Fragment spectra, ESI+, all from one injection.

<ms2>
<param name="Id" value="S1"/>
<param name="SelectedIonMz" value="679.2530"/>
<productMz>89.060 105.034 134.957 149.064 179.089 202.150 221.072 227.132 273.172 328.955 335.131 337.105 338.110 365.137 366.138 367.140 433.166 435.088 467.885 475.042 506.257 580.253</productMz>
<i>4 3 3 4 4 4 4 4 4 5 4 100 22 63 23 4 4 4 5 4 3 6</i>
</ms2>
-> No confident match or formula. Observed at 5.3 min.

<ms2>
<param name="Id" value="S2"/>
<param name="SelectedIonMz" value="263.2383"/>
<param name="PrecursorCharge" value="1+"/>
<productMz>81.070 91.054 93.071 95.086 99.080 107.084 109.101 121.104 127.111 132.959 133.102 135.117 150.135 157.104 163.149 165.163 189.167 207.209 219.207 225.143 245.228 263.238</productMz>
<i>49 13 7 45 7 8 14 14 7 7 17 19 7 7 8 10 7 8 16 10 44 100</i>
<annotation>"C6H9+ loss of C12H22O" "C7H7+ loss of C11H24O" "C7H9+ loss of C11H22O" "C7H11+ loss of C11H20O" "C6H11O+ loss of C12H20" "" "C8H13+ loss of C10H18O" "" "" "" "C10H13+ loss of C8H18O" "C10H15+ loss of C8H16O" "" "" "C12H19+ loss of C6H12O" "C12H21+ loss of C6H10O" "" "" "" "" "C18H29+ loss of H2O" "C18H31O+ precursor"</annotation>
</ms2>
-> Composition C18H31O+; not identified further. (p = 1.00). Observed at 5.5 min.

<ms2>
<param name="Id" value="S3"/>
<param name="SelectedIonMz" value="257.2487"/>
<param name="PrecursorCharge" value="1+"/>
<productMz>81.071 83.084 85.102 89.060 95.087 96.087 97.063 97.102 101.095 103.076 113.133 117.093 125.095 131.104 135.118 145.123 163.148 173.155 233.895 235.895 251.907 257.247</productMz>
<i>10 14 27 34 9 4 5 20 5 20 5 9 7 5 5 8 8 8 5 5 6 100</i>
<annotation>"C6H9+ loss of C10H24O2" "" "C6H13+ loss of C10H20O2" "" "C7H11+ loss of C9H22O2" "" "" "C7H13+ loss of C9H20O2" "" "C5H11O2+ loss of C11H22" "C8H17+ loss of C8H16O2" "" "" "" "C10H15+ loss of C6H18O2" "C8H17O2+ loss of C8H16" "" "C10H21O2+ loss of C6H12" "" "" "" "C16H33O2+ precursor"</annotation>
</ms2>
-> Composition C16H33O2+; not identified further. Possibly formed in the source. (p = 1.00). Observed at 7.2 min.

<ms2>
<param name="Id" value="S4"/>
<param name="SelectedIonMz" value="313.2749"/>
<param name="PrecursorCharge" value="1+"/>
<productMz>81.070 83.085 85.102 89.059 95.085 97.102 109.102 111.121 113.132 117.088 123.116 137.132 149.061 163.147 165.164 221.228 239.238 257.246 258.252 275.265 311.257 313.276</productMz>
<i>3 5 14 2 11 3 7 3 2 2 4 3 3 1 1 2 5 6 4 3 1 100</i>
<annotation>"C6H9+" "C6H11+" "C6H13+" "" "C7H11+" "C7H13+" "C8H13+" "" "" "" "" "C10H17+ loss of C9H20O3" "" "" "C12H21+ loss of C7H16O3" "" "C16H31O+ loss of C3H6O2" "" "" "" "" "C19H37O3+ precursor"</annotation>
</ms2>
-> Composition C19H37O3+; not identified further. (p = 1.00). Observed at 6.6 min.

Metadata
Sample origin: Homo sapiens
Acquired on: maXis
Treatment: antibiotic use: <1 month
Clinical group: rotavirus vaccine responder
Cesarean delivery: No
Extract: 90% ethanol
Material: stool
Data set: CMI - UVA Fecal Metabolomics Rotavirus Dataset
Tags: CMI, GNPS, Fecal, Metabolomics
